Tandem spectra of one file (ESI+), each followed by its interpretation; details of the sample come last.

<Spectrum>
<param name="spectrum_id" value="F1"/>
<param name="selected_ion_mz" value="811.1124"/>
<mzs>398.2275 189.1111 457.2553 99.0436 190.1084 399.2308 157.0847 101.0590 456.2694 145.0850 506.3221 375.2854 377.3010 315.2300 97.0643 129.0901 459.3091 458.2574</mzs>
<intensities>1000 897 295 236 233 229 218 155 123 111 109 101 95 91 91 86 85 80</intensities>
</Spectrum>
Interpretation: Not annotated. RT = 793 s

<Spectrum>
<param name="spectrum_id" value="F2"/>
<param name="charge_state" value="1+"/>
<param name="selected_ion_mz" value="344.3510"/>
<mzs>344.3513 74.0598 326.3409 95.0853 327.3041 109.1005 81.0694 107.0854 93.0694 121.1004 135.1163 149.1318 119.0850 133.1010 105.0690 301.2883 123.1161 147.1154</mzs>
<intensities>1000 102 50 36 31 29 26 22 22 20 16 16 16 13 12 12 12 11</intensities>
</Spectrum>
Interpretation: Ion C21H46NO2+, likely [M+H]+ of C21H45NO2; structure open. RT = 851 s.
Assigned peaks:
- 74.0598: C3H8NO+
- 81.0694: C6H9+
- 93.0694: C7H9+
- 95.0853: C7H11+
- 107.0854: C8H11+
- 109.1005: C8H13+
- 121.1004: C9H13+
- 123.1161: C9H15+
- 135.1163: C10H15+
- 149.1318: C11H17+
- 326.3409: C21H44NO+ (H2O lost)
- 344.3513: C21H46NO2+ precursor

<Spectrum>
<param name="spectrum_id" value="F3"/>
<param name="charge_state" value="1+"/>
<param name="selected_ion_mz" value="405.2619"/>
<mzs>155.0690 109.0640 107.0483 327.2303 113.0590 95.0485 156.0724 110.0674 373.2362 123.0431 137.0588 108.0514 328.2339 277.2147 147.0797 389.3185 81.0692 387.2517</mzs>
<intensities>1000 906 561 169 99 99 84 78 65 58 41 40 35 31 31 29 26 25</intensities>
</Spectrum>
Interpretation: Ion C24H37O5+, likely [M+H]+ of C24H36O5; structure open. RT = 765 s.
Assigned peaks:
- 95.0485: C6H7O+
- 107.0483: C7H7O+
- 109.0640: C7H9O+
- 113.0590: C6H9O2+
- 123.0431: C7H7O2+
- 137.0588: C8H9O2+
- 155.0690: C8H11O3+
- 327.2303: C22H31O2+ (C2H6O3 lost)
- 373.2362: C23H33O4+ (CH4O lost)
Ranked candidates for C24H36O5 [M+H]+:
- plakortolide S, CC1(CCCCCCCCCCc2ccc(O)cc2)CC2(C)OC(=O)CC2OO1 (13%)
- something else (87%)

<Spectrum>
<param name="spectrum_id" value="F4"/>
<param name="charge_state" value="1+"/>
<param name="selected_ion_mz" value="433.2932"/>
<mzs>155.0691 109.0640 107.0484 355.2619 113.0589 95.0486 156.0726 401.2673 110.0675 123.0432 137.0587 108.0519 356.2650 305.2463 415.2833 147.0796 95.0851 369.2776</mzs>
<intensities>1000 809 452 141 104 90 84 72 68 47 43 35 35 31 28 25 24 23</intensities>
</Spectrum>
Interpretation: Composition C26H41O5+; not identified further. RT = 848 s.
Assigned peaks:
- 95.0486: C6H7O+
- 107.0484: C7H7O+
- 109.0640: C7H9O+
- 113.0589: C6H9O2+
- 123.0432: C7H7O2+
- 137.0587: C8H9O2+
- 155.0691: C8H11O3+
- 355.2619: C24H35O2+ (C2H6O3 lost)
- 401.2673: C25H37O4+ (CH4O lost)

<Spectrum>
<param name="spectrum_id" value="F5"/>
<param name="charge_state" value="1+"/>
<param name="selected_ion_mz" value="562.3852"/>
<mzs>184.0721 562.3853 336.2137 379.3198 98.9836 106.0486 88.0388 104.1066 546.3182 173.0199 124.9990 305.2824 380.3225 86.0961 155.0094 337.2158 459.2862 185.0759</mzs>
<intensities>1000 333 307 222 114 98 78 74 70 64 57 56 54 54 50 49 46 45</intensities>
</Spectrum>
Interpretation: LPC 21:2, C29H56NO7P, [M+H]+; lysophosphatidylcholine by its class-specific fragments. RT = 740 s.
Assigned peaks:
- 86.0961: C5H12N+
- 88.0388: C3H6NO2+
- 98.9836: H4O4P+
- 104.1066: C5H14NO+
- 106.0486: C3H8NO3+
- 124.9990: C2H6O4P+
- 155.0094: C3H8O5P+
- 173.0199: C3H10O6P+
- 184.0721: C5H15NO4P+
- 305.2824: C21H37O+
- 379.3198: C24H43O3+
- 459.2862: C24H44O6P+
- 562.3853: C29H57NO7P+ precursor

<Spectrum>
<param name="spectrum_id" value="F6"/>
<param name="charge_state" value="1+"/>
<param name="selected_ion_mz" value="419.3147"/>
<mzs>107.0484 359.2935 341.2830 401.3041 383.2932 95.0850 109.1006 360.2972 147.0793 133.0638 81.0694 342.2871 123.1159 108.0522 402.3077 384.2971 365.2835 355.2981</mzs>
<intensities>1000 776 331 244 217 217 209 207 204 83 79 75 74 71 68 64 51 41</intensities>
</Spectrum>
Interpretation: Composition C26H43O4+; not identified further. RT = 840 s.
Assigned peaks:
- 81.0694: C6H9+
- 95.0850: C7H11+
- 107.0484: C7H7O+
- 109.1006: C8H13+
- 123.1159: C9H15+
- 133.0638: C9H9O+
- 147.0793: C10H11O+
- 341.2830: C24H37O+ (C2H6O3 lost)
- 355.2981: C25H39O+ (CH2O2 + H2O lost)
- 359.2935: C24H39O2+ (C2H4O2 lost)
- 365.2835: C26H37O+ (3 H2O lost)
- 383.2932: C26H39O2+ (2 H2O lost)
- 401.3041: C26H41O3+ (H2O lost)

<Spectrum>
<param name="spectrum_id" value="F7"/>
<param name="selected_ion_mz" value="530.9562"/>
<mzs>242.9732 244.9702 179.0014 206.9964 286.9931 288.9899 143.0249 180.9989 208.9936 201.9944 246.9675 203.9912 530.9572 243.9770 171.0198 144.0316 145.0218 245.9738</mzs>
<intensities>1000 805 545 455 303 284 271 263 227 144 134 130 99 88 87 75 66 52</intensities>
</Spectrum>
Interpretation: No confident match or formula. RT = 835 s

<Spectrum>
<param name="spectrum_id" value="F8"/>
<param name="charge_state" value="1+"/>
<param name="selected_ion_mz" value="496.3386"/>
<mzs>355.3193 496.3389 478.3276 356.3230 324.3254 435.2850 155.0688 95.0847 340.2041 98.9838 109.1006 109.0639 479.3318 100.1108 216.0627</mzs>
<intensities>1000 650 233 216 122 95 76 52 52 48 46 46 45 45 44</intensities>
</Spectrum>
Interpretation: LPE 19:0, C24H50NO7P, [M+H]+; lysophosphatidylethanolamine by its class-specific fragments. The spectrum gives chain length, not branching or attachment site. RT = 760 s.
Assigned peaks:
- 95.0847: C7H11+
- 98.9838: H4O4P+
- 100.1108: C6H14N+
- 109.0639: C7H9O+
- 109.1006: C8H13+
- 155.0688: C8H11O3+
- 216.0627: C5H15NO6P+
- 324.3254: C21H42NO+
- 355.3193: C22H43O3+
- 435.2850: C22H44O6P+ (C2H7NO lost)
- 478.3276: C24H49NO6P+ (H2O lost)
- 496.3389: C24H51NO7P+ precursor

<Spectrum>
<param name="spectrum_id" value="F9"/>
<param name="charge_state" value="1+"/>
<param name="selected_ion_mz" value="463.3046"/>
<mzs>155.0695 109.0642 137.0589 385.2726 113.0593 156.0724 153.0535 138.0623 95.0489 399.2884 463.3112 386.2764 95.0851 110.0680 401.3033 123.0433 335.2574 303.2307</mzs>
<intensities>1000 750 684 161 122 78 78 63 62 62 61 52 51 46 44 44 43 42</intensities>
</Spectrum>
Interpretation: Composition C27H43O6+; not identified further. RT = 858 s.
Assigned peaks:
- 95.0489: C6H7O+
- 95.0851: C7H11+
- 109.0642: C7H9O+
- 113.0593: C6H9O2+
- 123.0433: C7H7O2+
- 137.0589: C8H9O2+
- 153.0535: C8H9O3+
- 155.0695: C8H11O3+
- 303.2307: C20H31O2+
- 335.2574: C21H35O3+
- 385.2726: C25H37O3+ (C2H6O3 lost)
- 399.2884: C26H39O3+ (CH2O2 + H2O lost)
- 401.3033: C26H41O3+ (CH2O3 lost)

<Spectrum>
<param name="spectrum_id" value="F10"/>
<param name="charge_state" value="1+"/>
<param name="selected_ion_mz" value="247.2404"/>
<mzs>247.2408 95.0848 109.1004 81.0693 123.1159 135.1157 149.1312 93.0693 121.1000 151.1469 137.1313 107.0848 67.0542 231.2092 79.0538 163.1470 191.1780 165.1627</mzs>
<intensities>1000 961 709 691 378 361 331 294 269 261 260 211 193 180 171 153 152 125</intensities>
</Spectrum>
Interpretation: Composition C18H31+; not identified further. RT = 753 s.
Assigned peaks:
- 67.0542: C5H7+
- 79.0538: C6H7+
- 81.0693: C6H9+
- 93.0693: C7H9+
- 95.0848: C7H11+
- 107.0848: C8H11+
- 109.1004: C8H13+
- 121.1000: C9H13+
- 123.1159: C9H15+
- 135.1157: C10H15+
- 137.1313: C10H17+
- 149.1312: C11H17+ (C7H14 lost)
- 151.1469: C11H19+ (C7H12 lost)
- 163.1470: C12H19+ (C6H12 lost)
- 165.1627: C12H21+ (C6H10 lost)
- 191.1780: C14H23+ (C4H8 lost)
- 231.2092: C17H27+ (CH4 lost)
- 247.2408: C18H31+ precursor

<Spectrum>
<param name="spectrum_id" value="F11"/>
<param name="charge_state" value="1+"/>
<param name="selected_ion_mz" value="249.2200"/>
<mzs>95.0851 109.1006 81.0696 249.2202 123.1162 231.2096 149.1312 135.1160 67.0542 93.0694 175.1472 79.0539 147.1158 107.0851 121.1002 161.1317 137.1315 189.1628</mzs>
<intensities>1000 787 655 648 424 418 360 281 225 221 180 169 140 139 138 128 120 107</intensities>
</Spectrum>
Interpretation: Composition C17H29O+; not identified further. RT = 859 s.
Assigned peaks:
- 67.0542: C5H7+
- 79.0539: C6H7+
- 81.0696: C6H9+
- 93.0694: C7H9+
- 95.0851: C7H11+
- 107.0851: C8H11+
- 109.1006: C8H13+
- 121.1002: C9H13+
- 123.1162: C9H15+
- 135.1160: C10H15+
- 137.1315: C10H17+
- 147.1158: C11H15+
- 149.1312: C11H17+
- 161.1317: C12H17+ (C5H12O lost)
- 175.1472: C13H19+ (C4H10O lost)
- 189.1628: C14H21+ (C3H8O lost)
- 231.2096: C17H27+ (H2O lost)
- 249.2202: C17H29O+ precursor

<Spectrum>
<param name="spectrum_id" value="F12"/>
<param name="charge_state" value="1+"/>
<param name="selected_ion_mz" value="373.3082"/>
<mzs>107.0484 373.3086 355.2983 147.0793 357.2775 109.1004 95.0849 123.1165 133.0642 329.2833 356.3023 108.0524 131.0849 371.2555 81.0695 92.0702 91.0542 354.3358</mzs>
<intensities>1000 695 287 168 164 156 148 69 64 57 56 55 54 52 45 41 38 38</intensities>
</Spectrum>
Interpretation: Composition C25H41O2+; not identified further. RT = 854 s.
Assigned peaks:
- 81.0695: C6H9+
- 95.0849: C7H11+
- 107.0484: C7H7O+
- 109.1004: C8H13+
- 123.1165: C9H15+
- 131.0849: C10H11+
- 133.0642: C9H9O+
- 147.0793: C10H11O+
- 329.2833: C23H37O+ (C2H4O lost)
- 355.2983: C25H39O+ (H2O lost)
- 357.2775: C24H37O2+ (CH4 lost)
- 373.3086: C25H41O2+ precursor

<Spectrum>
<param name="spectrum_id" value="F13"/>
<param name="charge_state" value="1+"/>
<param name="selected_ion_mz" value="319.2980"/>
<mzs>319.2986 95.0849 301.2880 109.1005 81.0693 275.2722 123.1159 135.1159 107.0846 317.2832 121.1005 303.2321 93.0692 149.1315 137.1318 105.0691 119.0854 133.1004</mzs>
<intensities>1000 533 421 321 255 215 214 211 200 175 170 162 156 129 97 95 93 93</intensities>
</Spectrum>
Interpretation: Composition C22H39O+; not identified further. RT = 794 s.
Assigned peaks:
- 81.0693: C6H9+
- 93.0692: C7H9+
- 95.0849: C7H11+
- 105.0691: C8H9+
- 107.0846: C8H11+
- 109.1005: C8H13+
- 119.0854: C9H11+
- 121.1005: C9H13+
- 123.1159: C9H15+
- 133.1004: C10H13+
- 135.1159: C10H15+
- 137.1318: C10H17+
- 149.1315: C11H17+
- 275.2722: C20H35+ (C2H4O lost)
- 301.2880: C22H37+ (H2O lost)
- 319.2986: C22H39O+ precursor

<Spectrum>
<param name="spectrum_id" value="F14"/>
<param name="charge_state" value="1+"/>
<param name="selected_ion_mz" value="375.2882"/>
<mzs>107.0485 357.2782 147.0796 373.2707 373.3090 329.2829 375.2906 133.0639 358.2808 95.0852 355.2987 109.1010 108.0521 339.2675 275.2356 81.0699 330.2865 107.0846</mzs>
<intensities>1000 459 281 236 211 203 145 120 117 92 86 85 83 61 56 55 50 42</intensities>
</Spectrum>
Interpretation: Composition C24H39O3+; not identified further. RT = 852 s.
Assigned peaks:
- 81.0699: C6H9+
- 95.0852: C7H11+
- 107.0485: C7H7O+
- 107.0846: C8H11+
- 109.1010: C8H13+
- 133.0639: C9H9O+
- 147.0796: C10H11O+
- 275.2356: C19H31O+
- 329.2829: C23H37O+ (CH2O2 lost)
- 339.2675: C24H35O+ (2 H2O lost)
- 357.2782: C24H37O2+ (H2O lost)
- 375.2906: C24H39O3+ precursor

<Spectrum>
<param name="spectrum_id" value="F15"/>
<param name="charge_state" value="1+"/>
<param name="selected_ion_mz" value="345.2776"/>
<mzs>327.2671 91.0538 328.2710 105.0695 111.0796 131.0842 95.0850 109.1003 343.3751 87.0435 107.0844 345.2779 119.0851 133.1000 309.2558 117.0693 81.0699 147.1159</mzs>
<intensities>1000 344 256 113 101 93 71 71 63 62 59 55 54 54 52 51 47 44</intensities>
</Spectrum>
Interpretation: Composition C23H37O2+; not identified further. RT = 789 s.
Assigned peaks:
- 81.0699: C6H9+
- 87.0435: C4H7O2+
- 91.0538: C7H7+
- 95.0850: C7H11+
- 105.0695: C8H9+
- 107.0844: C8H11+
- 109.1003: C8H13+
- 111.0796: C7H11O+
- 117.0693: C9H9+
- 119.0851: C9H11+
- 131.0842: C10H11+
- 133.1000: C10H13+
- 147.1159: C11H15+
- 309.2558: C23H33+ (2 H2O lost)
- 327.2671: C23H35O+ (H2O lost)
- 345.2779: C23H37O2+ precursor

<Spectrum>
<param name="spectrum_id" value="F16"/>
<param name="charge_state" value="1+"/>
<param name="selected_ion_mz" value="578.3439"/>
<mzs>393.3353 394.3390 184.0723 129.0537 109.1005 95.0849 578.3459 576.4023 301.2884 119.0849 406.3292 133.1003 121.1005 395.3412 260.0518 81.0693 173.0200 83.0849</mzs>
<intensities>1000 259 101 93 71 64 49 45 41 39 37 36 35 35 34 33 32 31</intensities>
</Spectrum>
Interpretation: [M+H]+ of LPS 22:2, C28H52NO9P. RT = 768 s.
Assigned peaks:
- 95.0849: C7H11+
- 109.1005: C8H13+
- 129.0537: C6H9O3+
- 184.0723: C5H15NO4P+
- 301.2884: C22H37+
- 393.3353: C25H45O3+
- 578.3459: C28H53NO9P+ precursor

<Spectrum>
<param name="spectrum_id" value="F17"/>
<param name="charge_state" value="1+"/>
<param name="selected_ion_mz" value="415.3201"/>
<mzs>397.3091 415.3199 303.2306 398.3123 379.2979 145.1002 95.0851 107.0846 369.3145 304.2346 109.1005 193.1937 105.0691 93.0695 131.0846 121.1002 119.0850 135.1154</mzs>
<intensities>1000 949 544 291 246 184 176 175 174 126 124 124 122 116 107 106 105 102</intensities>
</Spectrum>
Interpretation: Composition C27H43O3+; not identified further. RT = 800 s.
Assigned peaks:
- 93.0695: C7H9+
- 95.0851: C7H11+
- 105.0691: C8H9+
- 107.0846: C8H11+
- 109.1005: C8H13+
- 119.0850: C9H11+
- 121.1002: C9H13+
- 131.0846: C10H11+
- 135.1154: C10H15+
- 145.1002: C11H13+
- 193.1937: C14H25+
- 303.2306: C20H31O2+
- 369.3145: C26H41O+ (CH2O2 lost)
- 379.2979: C27H39O+ (2 H2O lost)
- 397.3091: C27H41O2+ (H2O lost)
- 415.3199: C27H43O3+ precursor

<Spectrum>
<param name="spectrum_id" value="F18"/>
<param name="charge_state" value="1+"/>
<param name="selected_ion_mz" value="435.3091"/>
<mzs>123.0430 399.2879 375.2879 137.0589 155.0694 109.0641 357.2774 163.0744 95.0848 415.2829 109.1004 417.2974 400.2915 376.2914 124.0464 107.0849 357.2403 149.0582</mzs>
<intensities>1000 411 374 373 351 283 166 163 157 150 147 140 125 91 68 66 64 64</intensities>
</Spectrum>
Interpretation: Composition C26H43O5+; not identified further. RT = 773 s.
Assigned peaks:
- 95.0848: C7H11+
- 107.0849: C8H11+
- 109.0641: C7H9O+
- 109.1004: C8H13+
- 123.0430: C7H7O2+
- 137.0589: C8H9O2+
- 149.0582: C9H9O2+
- 155.0694: C8H11O3+
- 163.0744: C10H11O2+
- 357.2403: C23H33O3+ (C3H10O2 lost)
- 357.2774: C24H37O2+ (C2H6O3 lost)
- 375.2879: C24H39O3+ (C2H4O2 lost)
- 399.2879: C26H39O3+ (2 H2O lost)
- 417.2974: C26H41O4+ (H2O lost)

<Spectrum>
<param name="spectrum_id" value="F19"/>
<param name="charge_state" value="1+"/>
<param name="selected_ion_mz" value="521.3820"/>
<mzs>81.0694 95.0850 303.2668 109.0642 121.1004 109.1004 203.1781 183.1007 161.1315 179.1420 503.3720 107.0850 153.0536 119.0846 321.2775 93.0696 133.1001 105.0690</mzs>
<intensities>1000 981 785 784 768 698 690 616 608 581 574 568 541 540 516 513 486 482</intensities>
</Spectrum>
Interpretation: Ion C31H53O6+, likely [M+H]+ of C31H52O6; structure open. RT = 829 s.
Assigned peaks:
- 81.0694: C6H9+
- 93.0696: C7H9+
- 95.0850: C7H11+
- 105.0690: C8H9+
- 107.0850: C8H11+
- 109.0642: C7H9O+
- 109.1004: C8H13+
- 119.0846: C9H11+
- 121.1004: C9H13+
- 133.1001: C10H13+
- 153.0536: C8H9O3+
- 161.1315: C12H17+
- 179.1420: C12H19O+
- 183.1007: C10H15O3+
- 203.1781: C15H23+
- 303.2668: C21H35O+
- 321.2775: C21H37O2+
- 503.3720: C31H51O5+ (H2O lost)

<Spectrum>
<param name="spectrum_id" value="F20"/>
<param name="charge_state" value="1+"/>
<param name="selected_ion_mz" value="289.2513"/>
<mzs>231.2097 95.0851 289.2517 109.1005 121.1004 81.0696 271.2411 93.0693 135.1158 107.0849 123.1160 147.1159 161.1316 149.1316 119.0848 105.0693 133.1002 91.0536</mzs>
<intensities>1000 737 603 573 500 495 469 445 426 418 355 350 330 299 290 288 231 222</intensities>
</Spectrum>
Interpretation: Composition C20H33O+; not identified further. RT = 832 s.
Assigned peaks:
- 81.0696: C6H9+
- 91.0536: C7H7+
- 93.0693: C7H9+
- 95.0851: C7H11+
- 105.0693: C8H9+
- 107.0849: C8H11+
- 109.1005: C8H13+
- 119.0848: C9H11+
- 121.1004: C9H13+
- 123.1160: C9H15+
- 133.1002: C10H13+
- 135.1158: C10H15+
- 147.1159: C11H15+
- 149.1316: C11H17+
- 161.1316: C12H17+
- 231.2097: C17H27+ (C3H6O lost)
- 271.2411: C20H31+ (H2O lost)
- 289.2517: C20H33O+ precursor

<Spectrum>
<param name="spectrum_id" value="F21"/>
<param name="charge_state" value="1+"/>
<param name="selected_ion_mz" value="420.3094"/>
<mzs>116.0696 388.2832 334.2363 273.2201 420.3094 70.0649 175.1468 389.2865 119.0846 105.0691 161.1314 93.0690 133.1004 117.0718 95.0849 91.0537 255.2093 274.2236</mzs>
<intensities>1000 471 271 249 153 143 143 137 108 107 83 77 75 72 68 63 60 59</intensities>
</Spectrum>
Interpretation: Ion C25H42NO4+, likely [M+H]+ of C25H41NO4; structure open. RT = 742 s.
Assigned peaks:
- 70.0649: C4H8N+
- 91.0537: C7H7+
- 93.0690: C7H9+
- 95.0849: C7H11+
- 105.0691: C8H9+
- 116.0696: C5H10NO2+
- 119.0846: C9H11+
- 133.1004: C10H13+
- 161.1314: C12H17+
- 175.1468: C13H19+
- 255.2093: C19H27+
- 273.2201: C19H29O+
- 334.2363: C20H32NO3+ (C5H10O lost)
- 388.2832: C24H38NO3+ (CH4O lost)
- 420.3094: C25H42NO4+ precursor

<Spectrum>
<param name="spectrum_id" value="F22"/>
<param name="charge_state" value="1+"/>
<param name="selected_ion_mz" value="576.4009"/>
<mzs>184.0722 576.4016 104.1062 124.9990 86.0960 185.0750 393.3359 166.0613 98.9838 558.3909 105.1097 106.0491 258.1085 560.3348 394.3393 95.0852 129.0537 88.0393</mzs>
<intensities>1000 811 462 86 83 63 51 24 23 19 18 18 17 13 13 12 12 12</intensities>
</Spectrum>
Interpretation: Level 3: LPC 22:2 | C30H58NO7P | [M+H]+. RT = 794 s.
Assigned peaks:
- 86.0960: C5H12N+
- 104.1062: C5H14NO+
- 124.9990: C2H6O4P+
- 184.0722: C5H15NO4P+
- 393.3359: C25H45O3+
- 576.4016: C30H59NO7P+ precursor

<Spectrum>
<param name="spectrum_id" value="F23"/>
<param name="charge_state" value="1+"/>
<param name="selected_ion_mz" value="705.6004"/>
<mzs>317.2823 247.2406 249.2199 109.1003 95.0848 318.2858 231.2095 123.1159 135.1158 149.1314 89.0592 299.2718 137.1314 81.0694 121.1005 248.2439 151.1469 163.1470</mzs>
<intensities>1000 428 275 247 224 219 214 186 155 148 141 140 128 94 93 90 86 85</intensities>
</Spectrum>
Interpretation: Composition C44H81O6+; not identified further. RT = 758 s.
Assigned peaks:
- 81.0694: C6H9+
- 95.0848: C7H11+
- 109.1003: C8H13+
- 121.1005: C9H13+
- 123.1159: C9H15+
- 135.1158: C10H15+
- 137.1314: C10H17+
- 149.1314: C11H17+
- 151.1469: C11H19+
- 163.1470: C12H19+
- 231.2095: C17H27+
- 247.2406: C18H31+
- 249.2199: C17H29O+
- 299.2718: C22H35+
- 317.2823: C22H37O+

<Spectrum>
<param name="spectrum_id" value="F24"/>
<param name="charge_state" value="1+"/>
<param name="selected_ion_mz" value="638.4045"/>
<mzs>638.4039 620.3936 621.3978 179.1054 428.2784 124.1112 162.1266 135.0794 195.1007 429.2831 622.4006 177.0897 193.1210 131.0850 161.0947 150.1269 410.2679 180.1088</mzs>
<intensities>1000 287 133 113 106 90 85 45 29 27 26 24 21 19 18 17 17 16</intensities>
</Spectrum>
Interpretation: Tentative composition C38H56NO7+. RT = 777 s.
Assigned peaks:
- 124.1112: C8H14N+
- 131.0850: C10H11+
- 135.0794: C9H11O+
- 150.1269: C10H16N+
- 161.0947: C11H13O+
- 162.1266: C11H16N+
- 177.0897: C11H13O2+
- 179.1054: C11H15O2+
- 193.1210: C12H17O2+
- 195.1007: C11H15O3+
- 410.2679: C26H36NO3+
- 428.2784: C26H38NO4+
- 620.3936: C38H54NO6+ (H2O lost)
- 638.4039: C38H56NO7+ precursor

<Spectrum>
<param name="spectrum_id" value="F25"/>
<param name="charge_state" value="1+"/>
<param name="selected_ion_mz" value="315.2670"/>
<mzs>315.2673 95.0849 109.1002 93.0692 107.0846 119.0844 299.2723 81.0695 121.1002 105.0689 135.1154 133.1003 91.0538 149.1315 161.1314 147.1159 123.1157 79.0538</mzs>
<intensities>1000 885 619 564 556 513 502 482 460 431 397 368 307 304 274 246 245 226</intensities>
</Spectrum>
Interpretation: Composition C22H35O+; not identified further. RT = 747 s.
Assigned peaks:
- 79.0538: C6H7+
- 81.0695: C6H9+
- 91.0538: C7H7+
- 93.0692: C7H9+
- 95.0849: C7H11+
- 105.0689: C8H9+
- 107.0846: C8H11+
- 109.1002: C8H13+
- 119.0844: C9H11+
- 121.1002: C9H13+
- 123.1157: C9H15+
- 133.1003: C10H13+
- 135.1154: C10H15+
- 147.1159: C11H15+
- 149.1315: C11H17+
- 161.1314: C12H17+
- 315.2673: C22H35O+ precursor

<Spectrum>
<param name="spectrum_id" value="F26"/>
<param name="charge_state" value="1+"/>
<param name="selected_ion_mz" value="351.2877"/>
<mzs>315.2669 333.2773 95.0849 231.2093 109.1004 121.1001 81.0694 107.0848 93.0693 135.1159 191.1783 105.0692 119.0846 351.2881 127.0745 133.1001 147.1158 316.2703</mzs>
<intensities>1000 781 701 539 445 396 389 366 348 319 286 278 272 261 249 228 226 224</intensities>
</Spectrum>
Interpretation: Composition C22H39O3+; not identified further. RT = 757 s.
Assigned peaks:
- 81.0694: C6H9+
- 93.0693: C7H9+
- 95.0849: C7H11+
- 105.0692: C8H9+
- 107.0848: C8H11+
- 109.1004: C8H13+
- 119.0846: C9H11+
- 121.1001: C9H13+
- 127.0745: C7H11O2+
- 133.1001: C10H13+
- 135.1159: C10H15+
- 147.1158: C11H15+
- 191.1783: C14H23+
- 231.2093: C17H27+
- 315.2669: C22H35O+ (2 H2O lost)
- 333.2773: C22H37O2+ (H2O lost)
- 351.2881: C22H39O3+ precursor

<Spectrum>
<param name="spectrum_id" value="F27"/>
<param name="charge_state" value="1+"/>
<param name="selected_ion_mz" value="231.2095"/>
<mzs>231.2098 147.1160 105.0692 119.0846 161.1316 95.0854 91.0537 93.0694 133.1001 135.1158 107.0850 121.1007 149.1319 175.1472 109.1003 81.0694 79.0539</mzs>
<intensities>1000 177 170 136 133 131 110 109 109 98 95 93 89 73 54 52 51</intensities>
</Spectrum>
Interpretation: Composition C17H27+; not identified further. RT = 831 s.
Assigned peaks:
- 79.0539: C6H7+
- 81.0694: C6H9+
- 91.0537: C7H7+
- 93.0694: C7H9+
- 95.0854: C7H11+
- 105.0692: C8H9+
- 107.0850: C8H11+
- 109.1003: C8H13+
- 119.0846: C9H11+
- 121.1007: C9H13+
- 133.1001: C10H13+ (C7H14 lost)
- 135.1158: C10H15+ (C7H12 lost)
- 147.1160: C11H15+ (C6H12 lost)
- 149.1319: C11H17+ (C6H10 lost)
- 161.1316: C12H17+ (C5H10 lost)
- 175.1472: C13H19+ (C4H8 lost)
- 231.2098: C17H27+ precursor

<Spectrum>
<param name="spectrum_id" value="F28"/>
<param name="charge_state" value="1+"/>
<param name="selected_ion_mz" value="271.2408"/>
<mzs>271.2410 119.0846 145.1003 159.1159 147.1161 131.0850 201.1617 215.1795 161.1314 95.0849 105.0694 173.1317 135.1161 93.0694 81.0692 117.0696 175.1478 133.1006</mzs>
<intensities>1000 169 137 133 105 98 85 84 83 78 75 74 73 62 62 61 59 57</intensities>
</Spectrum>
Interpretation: Composition C20H31+; not identified further. RT = 833 s.
Assigned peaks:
- 81.0692: C6H9+
- 93.0694: C7H9+
- 95.0849: C7H11+
- 105.0694: C8H9+
- 117.0696: C9H9+
- 119.0846: C9H11+
- 131.0850: C10H11+
- 133.1006: C10H13+
- 135.1161: C10H15+
- 145.1003: C11H13+
- 147.1161: C11H15+
- 159.1159: C12H15+
- 161.1314: C12H17+
- 173.1317: C13H17+ (C7H14 lost)
- 175.1478: C13H19+ (C7H12 lost)
- 201.1617: C15H21+ (C5H10 lost)
- 215.1795: C16H23+ (C4H8 lost)
- 271.2410: C20H31+ precursor

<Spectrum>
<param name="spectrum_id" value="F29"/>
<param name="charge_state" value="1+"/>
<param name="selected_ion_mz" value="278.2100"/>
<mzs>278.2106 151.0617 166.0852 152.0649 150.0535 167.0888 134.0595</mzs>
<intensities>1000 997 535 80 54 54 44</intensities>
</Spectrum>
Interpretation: C17H27NO2, seen as [M+H]+; assigned to 2-Ethylhexyl 4-(dimethylamino)benzoate, CCCCC(CC)COC(=O)c1ccc(N(C)C)cc1. Likely class: Benzene and substituted derivatives. RT = 840 s.
Assigned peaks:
- 134.0595: C8H8NO+
- 150.0535: C8H8NO2+
- 151.0617: C8H9NO2+•
- 166.0852: C9H12NO2+
- 278.2106: C17H28NO2+ precursor
Ranked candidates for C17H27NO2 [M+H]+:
- 2-Ethylhexyl 4-(dimethylamino)benzoate, CCCCC(CC)COC(=O)c1ccc(N(C)C)cc1 (96%)
- something else (4%)

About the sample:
Organism: Discodermia (sponge)
Preparation in this study: Freeze-dried sponge tissue extracted in dichloromethane-methanol 1:1, resuspended in methanol; C18 reversed-phase UPLC, Bruker ImpactII Qq-TOF, positive ESI, data-dependent MS/MS.
Extract: dichloromethane-methanol (1:1)
Material: frozen sponge tissue
Setting: Solomon Islands
Method: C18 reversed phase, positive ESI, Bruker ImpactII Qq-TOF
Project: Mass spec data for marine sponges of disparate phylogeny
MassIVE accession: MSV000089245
